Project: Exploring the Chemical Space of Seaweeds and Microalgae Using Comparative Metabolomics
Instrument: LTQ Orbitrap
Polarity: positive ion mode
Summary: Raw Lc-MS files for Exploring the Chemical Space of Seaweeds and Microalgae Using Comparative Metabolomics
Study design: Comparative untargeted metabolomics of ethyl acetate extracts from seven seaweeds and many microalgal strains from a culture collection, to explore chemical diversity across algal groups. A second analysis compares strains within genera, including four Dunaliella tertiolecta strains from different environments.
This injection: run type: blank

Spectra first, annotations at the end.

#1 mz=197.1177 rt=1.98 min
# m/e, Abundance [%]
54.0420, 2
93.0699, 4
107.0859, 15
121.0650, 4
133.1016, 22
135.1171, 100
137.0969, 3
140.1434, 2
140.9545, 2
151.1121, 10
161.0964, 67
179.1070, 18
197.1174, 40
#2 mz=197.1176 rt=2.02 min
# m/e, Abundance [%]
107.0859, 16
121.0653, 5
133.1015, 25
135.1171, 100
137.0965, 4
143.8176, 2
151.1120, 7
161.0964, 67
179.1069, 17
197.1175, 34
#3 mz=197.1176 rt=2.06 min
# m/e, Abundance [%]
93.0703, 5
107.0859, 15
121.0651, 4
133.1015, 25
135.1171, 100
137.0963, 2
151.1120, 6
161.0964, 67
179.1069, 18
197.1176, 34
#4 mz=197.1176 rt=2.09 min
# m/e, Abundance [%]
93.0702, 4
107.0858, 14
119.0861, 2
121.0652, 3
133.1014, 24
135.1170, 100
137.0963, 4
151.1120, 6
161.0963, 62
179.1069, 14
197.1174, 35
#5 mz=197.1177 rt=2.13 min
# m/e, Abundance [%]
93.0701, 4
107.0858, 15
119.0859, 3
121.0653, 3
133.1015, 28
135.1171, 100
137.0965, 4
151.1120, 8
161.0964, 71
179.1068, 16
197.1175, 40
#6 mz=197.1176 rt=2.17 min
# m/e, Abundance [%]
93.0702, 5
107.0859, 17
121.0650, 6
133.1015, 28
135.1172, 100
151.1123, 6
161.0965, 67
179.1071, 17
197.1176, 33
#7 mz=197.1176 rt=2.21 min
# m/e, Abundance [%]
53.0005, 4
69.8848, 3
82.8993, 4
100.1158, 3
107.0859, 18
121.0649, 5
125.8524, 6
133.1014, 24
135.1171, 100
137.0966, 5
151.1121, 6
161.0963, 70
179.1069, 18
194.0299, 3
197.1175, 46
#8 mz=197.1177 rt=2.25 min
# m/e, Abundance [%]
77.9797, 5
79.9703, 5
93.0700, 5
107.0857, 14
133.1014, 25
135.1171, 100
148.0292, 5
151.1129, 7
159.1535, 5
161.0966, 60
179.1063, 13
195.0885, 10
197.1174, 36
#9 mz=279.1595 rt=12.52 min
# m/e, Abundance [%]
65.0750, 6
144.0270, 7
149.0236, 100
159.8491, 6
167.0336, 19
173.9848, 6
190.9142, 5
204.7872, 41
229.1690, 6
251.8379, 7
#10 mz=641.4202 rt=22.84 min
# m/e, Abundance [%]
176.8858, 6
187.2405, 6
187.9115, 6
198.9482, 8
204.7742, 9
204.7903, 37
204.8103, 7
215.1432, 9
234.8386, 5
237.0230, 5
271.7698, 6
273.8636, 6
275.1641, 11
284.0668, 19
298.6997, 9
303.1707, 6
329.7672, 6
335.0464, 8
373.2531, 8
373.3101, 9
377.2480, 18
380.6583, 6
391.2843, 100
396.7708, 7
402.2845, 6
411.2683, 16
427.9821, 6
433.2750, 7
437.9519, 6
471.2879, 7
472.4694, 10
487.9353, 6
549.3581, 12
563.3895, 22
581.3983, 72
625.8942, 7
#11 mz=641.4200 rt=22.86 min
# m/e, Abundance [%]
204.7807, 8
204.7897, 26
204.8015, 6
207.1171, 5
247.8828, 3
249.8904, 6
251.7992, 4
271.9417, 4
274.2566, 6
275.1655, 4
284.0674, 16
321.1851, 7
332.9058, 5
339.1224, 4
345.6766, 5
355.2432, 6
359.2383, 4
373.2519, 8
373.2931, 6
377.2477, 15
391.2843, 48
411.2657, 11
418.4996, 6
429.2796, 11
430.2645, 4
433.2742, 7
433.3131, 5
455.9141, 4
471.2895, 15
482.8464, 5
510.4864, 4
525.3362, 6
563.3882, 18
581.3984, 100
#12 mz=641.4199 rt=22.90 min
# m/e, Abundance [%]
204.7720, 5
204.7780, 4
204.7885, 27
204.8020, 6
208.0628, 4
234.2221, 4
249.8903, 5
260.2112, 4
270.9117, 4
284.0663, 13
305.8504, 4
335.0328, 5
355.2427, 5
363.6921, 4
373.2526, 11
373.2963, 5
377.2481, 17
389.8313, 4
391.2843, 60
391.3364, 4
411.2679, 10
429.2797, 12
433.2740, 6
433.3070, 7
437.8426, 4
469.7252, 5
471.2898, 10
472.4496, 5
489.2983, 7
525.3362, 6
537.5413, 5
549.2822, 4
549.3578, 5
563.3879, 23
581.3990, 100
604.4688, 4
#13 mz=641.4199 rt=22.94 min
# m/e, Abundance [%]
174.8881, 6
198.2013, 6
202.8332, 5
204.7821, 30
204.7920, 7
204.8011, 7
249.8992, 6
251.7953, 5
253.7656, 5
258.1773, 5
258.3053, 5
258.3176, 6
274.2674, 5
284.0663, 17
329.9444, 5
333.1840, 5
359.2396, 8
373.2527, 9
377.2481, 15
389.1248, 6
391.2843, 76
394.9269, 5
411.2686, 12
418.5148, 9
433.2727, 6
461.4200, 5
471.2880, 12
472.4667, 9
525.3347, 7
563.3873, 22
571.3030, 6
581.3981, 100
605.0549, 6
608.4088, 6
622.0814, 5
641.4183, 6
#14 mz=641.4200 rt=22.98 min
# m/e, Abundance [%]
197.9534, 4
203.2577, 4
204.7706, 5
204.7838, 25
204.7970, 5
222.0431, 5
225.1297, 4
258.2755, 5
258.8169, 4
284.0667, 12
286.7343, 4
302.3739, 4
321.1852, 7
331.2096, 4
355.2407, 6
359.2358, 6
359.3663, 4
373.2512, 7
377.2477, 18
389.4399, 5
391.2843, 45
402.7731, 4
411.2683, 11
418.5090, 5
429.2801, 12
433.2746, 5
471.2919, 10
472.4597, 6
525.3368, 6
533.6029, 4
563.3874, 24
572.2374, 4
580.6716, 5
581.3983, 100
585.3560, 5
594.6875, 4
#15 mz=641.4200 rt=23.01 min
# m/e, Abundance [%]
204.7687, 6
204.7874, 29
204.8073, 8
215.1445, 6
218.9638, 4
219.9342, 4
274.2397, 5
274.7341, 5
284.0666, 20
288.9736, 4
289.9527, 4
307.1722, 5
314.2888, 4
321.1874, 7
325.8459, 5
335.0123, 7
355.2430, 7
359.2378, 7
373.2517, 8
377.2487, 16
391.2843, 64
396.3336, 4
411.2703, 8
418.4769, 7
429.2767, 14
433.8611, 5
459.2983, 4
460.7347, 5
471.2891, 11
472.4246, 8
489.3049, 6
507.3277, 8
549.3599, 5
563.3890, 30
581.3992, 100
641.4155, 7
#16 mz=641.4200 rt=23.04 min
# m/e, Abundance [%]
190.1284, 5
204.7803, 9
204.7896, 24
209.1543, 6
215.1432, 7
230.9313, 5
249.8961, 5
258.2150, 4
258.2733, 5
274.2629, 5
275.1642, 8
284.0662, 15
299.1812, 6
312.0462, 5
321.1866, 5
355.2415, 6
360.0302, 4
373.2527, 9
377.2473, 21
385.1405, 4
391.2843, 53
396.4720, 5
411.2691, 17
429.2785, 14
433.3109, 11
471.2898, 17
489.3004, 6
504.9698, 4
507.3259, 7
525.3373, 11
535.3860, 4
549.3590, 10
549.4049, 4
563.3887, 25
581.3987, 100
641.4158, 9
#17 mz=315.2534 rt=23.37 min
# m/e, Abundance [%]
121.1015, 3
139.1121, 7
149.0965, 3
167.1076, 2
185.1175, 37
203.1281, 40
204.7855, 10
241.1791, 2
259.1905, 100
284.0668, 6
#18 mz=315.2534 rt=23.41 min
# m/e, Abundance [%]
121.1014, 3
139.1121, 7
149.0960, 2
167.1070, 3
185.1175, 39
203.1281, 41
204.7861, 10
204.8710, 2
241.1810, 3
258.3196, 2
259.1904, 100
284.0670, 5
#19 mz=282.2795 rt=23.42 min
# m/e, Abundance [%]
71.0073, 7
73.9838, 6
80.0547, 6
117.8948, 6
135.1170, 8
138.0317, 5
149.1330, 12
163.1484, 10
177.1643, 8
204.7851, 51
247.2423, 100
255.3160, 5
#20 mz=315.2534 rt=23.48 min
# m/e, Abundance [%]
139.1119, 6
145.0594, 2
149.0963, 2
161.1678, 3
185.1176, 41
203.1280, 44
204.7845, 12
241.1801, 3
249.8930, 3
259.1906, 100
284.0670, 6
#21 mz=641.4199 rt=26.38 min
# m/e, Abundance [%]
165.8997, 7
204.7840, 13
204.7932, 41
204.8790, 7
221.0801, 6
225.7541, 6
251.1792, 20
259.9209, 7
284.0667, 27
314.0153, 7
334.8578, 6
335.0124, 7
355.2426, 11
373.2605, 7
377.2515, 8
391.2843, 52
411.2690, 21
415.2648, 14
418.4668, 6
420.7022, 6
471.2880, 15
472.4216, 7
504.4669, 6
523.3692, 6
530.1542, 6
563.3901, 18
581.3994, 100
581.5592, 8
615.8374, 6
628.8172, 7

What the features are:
1 (197.1177): Formula C11H16O3, ion [M+H]+. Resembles Loliolide (CC1(C)CC(O)CC2(C)OC(=O)C=C12) but not peak for peak; possibly an isomer. Compound class: Benzofurans.
Peak formulas, by exact mass: 197.1174 = C11H17O3+ precursor; 179.1070 = C11H15O2+ (loss of H2O); 161.0964 = C11H13O+ (loss of 2 H2O); 151.1121 = C10H15O+ (loss of CH2O2); 137.0969 = C9H13O+ (loss of C2H4O2); 135.1171 = C10H15+ (loss of CH2O3); 133.1016 = C10H13+ (loss of CH2O2 + H2O); 121.0650 = C8H9O+ (loss of C3H8O2); 107.0859 = C8H11+ (loss of C3H6O3); 93.0699 = C7H9+
2 (197.1176): C11H16O3, [M+H]+: Loliolide or an isomer (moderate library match). CC1(C)CC(O)CC2(C)OC(=O)C=C12. Belongs to Organoheterocyclic compounds > Benzofurans.
Peak formulas, by exact mass: 197.1175 = C11H17O3+ precursor; 179.1069 = C11H15O2+ (loss of H2O); 161.0964 = C11H13O+ (loss of 2 H2O); 151.1120 = C10H15O+ (loss of CH2O2); 137.0965 = C9H13O+ (loss of C2H4O2); 135.1171 = C10H15+ (loss of CH2O3); 133.1015 = C10H13+ (loss of CH2O2 + H2O); 121.0653 = C8H9O+ (loss of C3H8O2); 107.0859 = C8H11+ (loss of C3H6O3)
3 (197.1176): C11H16O3, [M+H]+: Loliolide or an isomer (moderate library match). CC1(C)CC(O)CC2(C)OC(=O)C=C12. Belongs to Benzofurans.
Peak formulas, by exact mass: 197.1176 = C11H17O3+ precursor; 179.1069 = C11H15O2+ (loss of H2O); 161.0964 = C11H13O+ (loss of 2 H2O); 151.1120 = C10H15O+ (loss of CH2O2); 137.0963 = C9H13O+ (loss of C2H4O2); 135.1171 = C10H15+ (loss of CH2O3); 133.1015 = C10H13+ (loss of CH2O2 + H2O); 121.0651 = C8H9O+ (loss of C3H8O2); 107.0859 = C8H11+ (loss of C3H6O3); 93.0703 = C7H9+
4 (197.1176): C11H16O3, [M+H]+: Loliolide or an isomer (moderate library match). CC1(C)CC(O)CC2(C)OC(=O)C=C12. Belongs to Organoheterocyclic compounds > Benzofurans.
Peak formulas, by exact mass: 197.1174 = C11H17O3+ precursor; 179.1069 = C11H15O2+ (loss of H2O); 161.0963 = C11H13O+ (loss of 2 H2O); 151.1120 = C10H15O+ (loss of CH2O2); 137.0963 = C9H13O+ (loss of C2H4O2); 135.1170 = C10H15+ (loss of CH2O3); 133.1014 = C10H13+ (loss of CH2O2 + H2O); 121.0652 = C8H9O+ (loss of C3H8O2); 119.0861 = C9H11+ (loss of C2H6O3); 107.0858 = C8H11+ (loss of C3H6O3); 93.0702 = C7H9+
5 (197.1177): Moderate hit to Loliolide, CC1(C)CC(O)CC2(C)OC(=O)C=C12; C11H16O3 as [M+H]+. The formula is firmer than the structure.
Peak formulas, by exact mass: 197.1175 = C11H17O3+ precursor; 179.1068 = C11H15O2+ (loss of H2O); 161.0964 = C11H13O+ (loss of 2 H2O); 151.1120 = C10H15O+ (loss of CH2O2); 137.0965 = C9H13O+ (loss of C2H4O2); 135.1171 = C10H15+ (loss of CH2O3); 133.1015 = C10H13+ (loss of CH2O2 + H2O); 121.0653 = C8H9O+ (loss of C3H8O2); 119.0859 = C9H11+ (loss of C2H6O3); 107.0858 = C8H11+ (loss of C3H6O3); 93.0701 = C7H9+
6 (197.1176): C11H16O3, [M+H]+: Loliolide or an isomer (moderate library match). CC1(C)CC(O)CC2(C)OC(=O)C=C12. Class: Organoheterocyclic compounds / Benzofurans.
Peak formulas, by exact mass: 197.1176 = C11H17O3+ precursor; 179.1071 = C11H15O2+ (loss of H2O); 161.0965 = C11H13O+ (loss of 2 H2O); 151.1123 = C10H15O+ (loss of CH2O2); 135.1172 = C10H15+ (loss of CH2O3); 133.1015 = C10H13+ (loss of CH2O2 + H2O); 121.0650 = C8H9O+ (loss of C3H8O2); 107.0859 = C8H11+ (loss of C3H6O3); 93.0702 = C7H9+
7 (197.1176): Tentative: Loliolide (C11H16O3, [M+H]+), CC1(C)CC(O)CC2(C)OC(=O)C=C12, or a close isomer. Belongs to Organoheterocyclic compounds > Benzofurans.
Peak formulas, by exact mass: 197.1175 = C11H17O3+ precursor; 179.1069 = C11H15O2+ (loss of H2O); 161.0963 = C11H13O+ (loss of 2 H2O); 151.1121 = C10H15O+ (loss of CH2O2); 137.0966 = C9H13O+ (loss of C2H4O2); 135.1171 = C10H15+ (loss of CH2O3); 133.1014 = C10H13+ (loss of CH2O2 + H2O); 121.0649 = C8H9O+ (loss of C3H8O2); 107.0859 = C8H11+ (loss of C3H6O3)
8 (197.1177): Level 3: C11H16O3 | [M+H]+ | Loliolide or isomer | C1=C2C(C)(C)CC(O)CC2(C)OC1=O. Belongs to Organoheterocyclic compounds > Benzofurans.
Peak formulas, by exact mass: 197.1174 = C11H17O3+ precursor; 179.1063 = C11H15O2+ (loss of H2O); 161.0966 = C11H13O+ (loss of 2 H2O); 135.1171 = C10H15+ (loss of CH2O3); 133.1014 = C10H13+ (loss of CH2O2 + H2O); 107.0857 = C8H11+ (loss of C3H6O3); 93.0700 = C7H9+
9 (279.1595): Likely formula C16H22O4 ([M+H]+, ion C16H23O4+).
Peak formulas, by exact mass: 167.0336 = C8H7O4+; 149.0236 = C8H5O3+
Structure candidates for C16H22O4 [M+H]+, most likely first: Diisobutyl phthalate, CC(C)COC(=O)c1ccccc1C(=O)OCC(C)C: 18%; Octyl hydrogen phthalate, CCCCCCCCOC(=O)c1ccccc1C(=O)O: 5%; Dibutyl phthalate, CCCCOC(=O)c1ccccc1C(=O)OCCCC: 5%; other: 72%
10 (641.4202): The ion is C42H57O5+. Class: Prenol lipids.
Peak formulas, by exact mass: 581.3983 = C40H53O3+ (loss of C2H4O2); 563.3895 = C40H51O2+ (loss of C2H6O3); 549.3581 = C35H49O5+ (loss of C7H8); 471.2879 = C32H39O3+; 411.2683 = C30H35O+; 391.2843 = C24H39O4+; 377.2480 = C26H33O2+; 373.3101 = C25H41O2+; 373.2531 = C27H33O+; 275.1641 = C17H23O3+; 215.1432 = C15H19O+
Structure candidates for C42H58O6 [M+H-H2O]+, most likely first: Fucoxanthin, CC(=O)OC1CC(C)(C)C(=C=CC(C)=CC=CC(C)=CC=CC=C(C)C=CC=C(C)C(=O)CC23OC2(C)CC(O)CC3(C)C)C(C)(O)C1: 29%; other: 71%
11 (641.4200): The ion is C42H57O5+. Class: Prenol lipids.
Peak formulas, by exact mass: 581.3984 = C40H53O3+ (loss of C2H4O2); 563.3882 = C40H51O2+ (loss of C2H6O3); 525.3362 = C36H45O3+; 471.2895 = C32H39O3+; 433.2742 = C29H37O3+; 429.2796 = C30H37O2+; 391.2843 = C24H39O4+; 377.2477 = C26H33O2+; 373.2519 = C27H33O+; 339.1224 = C20H19O5+; 321.1851 = C22H25O2+; 207.1171 = C16H15+
Structure candidates for C42H58O6 [M+H-H2O]+, most likely first: Fucoxanthin, CC(=O)OC1CC(C)(C)C(=C=CC(C)=CC=CC(C)=CC=CC=C(C)C=CC=C(C)C(=O)CC23OC2(C)CC(O)CC3(C)C)C(C)(O)C1: 29%; other: 71%
12 (641.4199): The ion is C42H57O5+. Class: Prenol lipids.
Peak formulas, by exact mass: 581.3990 = C40H53O3+ (loss of C2H4O2); 563.3879 = C40H51O2+ (loss of C2H6O3); 549.3578 = C35H49O5+ (loss of C7H8); 525.3362 = C36H45O3+; 471.2898 = C32H39O3+; 433.2740 = C29H37O3+; 429.2797 = C30H37O2+; 411.2679 = C30H35O+; 391.2843 = C24H39O4+; 377.2481 = C26H33O2+; 373.2526 = C27H33O+; 355.2427 = C27H31+
Structure candidates for C42H58O6 [M+H-H2O]+, most likely first: Fucoxanthin, CC(=O)OC1CC(C)(C)C(=C=CC(C)=CC=CC(C)=CC=CC=C(C)C=CC=C(C)C(=O)CC23OC2(C)CC(O)CC3(C)C)C(C)(O)C1: 29%; other: 71%
13 (641.4199): The ion is C42H57O5+. Class: Prenol lipids.
Peak formulas, by exact mass: 641.4183 = C42H57O5+ precursor; 581.3981 = C40H53O3+ (loss of C2H4O2); 563.3873 = C40H51O2+ (loss of C2H6O3); 525.3347 = C36H45O3+; 471.2880 = C32H39O3+; 433.2727 = C29H37O3+; 411.2686 = C30H35O+; 391.2843 = C24H39O4+; 377.2481 = C26H33O2+; 373.2527 = C27H33O+; 333.1840 = C23H25O2+
Structure candidates for C42H58O6 [M+H-H2O]+, most likely first: Fucoxanthin, CC(=O)OC1CC(C)(C)C(=C=CC(C)=CC=CC(C)=CC=CC=C(C)C=CC=C(C)C(=O)CC23OC2(C)CC(O)CC3(C)C)C(C)(O)C1: 29%; other: 71%
14 (641.4200): The ion is C42H57O5+.
Peak formulas, by exact mass: 585.3560 = C38H49O5+ (loss of C4H8); 581.3983 = C40H53O3+ (loss of C2H4O2); 563.3874 = C40H51O2+ (loss of C2H6O3); 525.3368 = C36H45O3+; 433.2746 = C29H37O3+; 411.2683 = C30H35O+; 391.2843 = C24H39O4+; 377.2477 = C26H33O2+; 359.3663 = C26H47+; 359.2358 = C26H31O+; 321.1852 = C22H25O2+
Structure candidates for C42H58O6 [M+H-H2O]+, most likely first: Fucoxanthin, CC(=O)OC1CC(C)(C)C(=C=CC(C)=CC=CC(C)=CC=CC=C(C)C=CC=C(C)C(=O)CC23OC2(C)CC(O)CC3(C)C)C(C)(O)C1: 29%; other: 71%
15 (641.4200): The ion is C42H57O5+. Class: Prenol lipids.
Peak formulas, by exact mass: 641.4155 = C42H57O5+ precursor; 581.3992 = C40H53O3+ (loss of C2H4O2); 563.3890 = C40H51O2+ (loss of C2H6O3); 471.2891 = C32H39O3+; 391.2843 = C24H39O4+; 373.2517 = C27H33O+; 359.2378 = C26H31O+; 355.2430 = C27H31+
Structure candidates for C42H58O6 [M+H-H2O]+, most likely first: Fucoxanthin, CC(=O)OC1CC(C)(C)C(=C=CC(C)=CC=CC(C)=CC=CC=C(C)C=CC=C(C)C(=O)CC23OC2(C)CC(O)CC3(C)C)C(C)(O)C1: 29%; other: 71%
16 (641.4200): The ion is C42H57O5+. Class: Prenol lipids.
Peak formulas, by exact mass: 641.4158 = C42H57O5+ precursor; 581.3987 = C40H53O3+ (loss of C2H4O2); 563.3887 = C40H51O2+ (loss of C2H6O3); 549.3590 = C35H49O5+ (loss of C7H8); 525.3373 = C36H45O3+; 507.3259 = C36H43O2+; 489.3004 = C32H41O4+; 471.2898 = C32H39O3+; 433.3109 = C30H41O2+; 429.2785 = C30H37O2+; 411.2691 = C30H35O+; 391.2843 = C24H39O4+; 377.2473 = C26H33O2+; 373.2527 = C27H33O+; 355.2415 = C27H31+; 275.1642 = C17H23O3+; 215.1432 = C15H19O+; 209.1543 = C13H21O2+
Structure candidates for C42H58O6 [M+H-H2O]+, most likely first: Fucoxanthin, CC(=O)OC1CC(C)(C)C(=C=CC(C)=CC=CC(C)=CC=CC=C(C)C=CC=C(C)C(=O)CC23OC2(C)CC(O)CC3(C)C)C(C)(O)C1: 29%; other: 71%
17 (315.2534): Dibutyl sebacate, C18H34O4, [M+H]+, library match (level 2). SMILES CCCCOC(=O)CCCCCCCCC(=O)OCCCC. Belongs to Lipids and lipid-like molecules / Fatty Acyls.
Peak formulas, by exact mass: 259.1905 = C14H27O4+ (loss of C4H8); 241.1791 = C14H25O3+ (loss of C4H10O); 203.1281 = C10H19O4+; 185.1175 = C10H17O3+; 167.1076 = C10H15O2+; 149.0965 = C10H13O+; 139.1121 = C9H15O+; 121.1015 = C9H13+
18 (315.2534): Neutral formula C18H34O4 ([M+H]+); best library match Dibutyl sebacate, SMILES CCCCOC(=O)CCCCCCCCC(=O)OCCCC. Class: Lipids and lipid-like molecules > Fatty Acyls.
Peak formulas, by exact mass: 259.1904 = C14H27O4+ (loss of C4H8); 203.1281 = C10H19O4+; 185.1175 = C10H17O3+; 167.1070 = C10H15O2+; 149.0960 = C10H13O+; 139.1121 = C9H15O+; 121.1014 = C9H13+
19 (282.2795): The ion is C18H36NO+.
Peak formulas, by exact mass: 247.2423 = C18H31+ (loss of H2O + NH3); 149.1330 = C11H17+; 135.1170 = C10H15+
20 (315.2534): [M+H]+ of C18H34O4. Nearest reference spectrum Dibutyl sebacate, CCCCOC(=O)CCCCCCCCC(=O)OCCCC; the fit is partial, so an isomer is as likely. (Fatty Acyls).
Peak formulas, by exact mass: 259.1906 = C14H27O4+ (loss of C4H8); 241.1801 = C14H25O3+ (loss of C4H10O); 203.1280 = C10H19O4+; 185.1176 = C10H17O3+; 149.0963 = C10H13O+; 139.1119 = C9H15O+
21 (641.4199): The ion is C42H57O5+. Class: Prenol lipids.
Peak formulas, by exact mass: 581.3994 = C40H53O3+ (loss of C2H4O2); 471.2880 = C32H39O3+; 411.2690 = C30H35O+; 391.2843 = C24H39O4+; 355.2426 = C27H31+; 251.1792 = C19H23+; 221.0801 = C12H13O4+
Structure candidates for C42H58O6 [M+H-H2O]+, most likely first: Fucoxanthin, CC(=O)OC1CC(C)(C)C(=C=CC(C)=CC=CC(C)=CC=CC=C(C)C=CC=C(C)C(=O)CC23OC2(C)CC(O)CC3(C)C)C(C)(O)C1: 29%; other: 71%
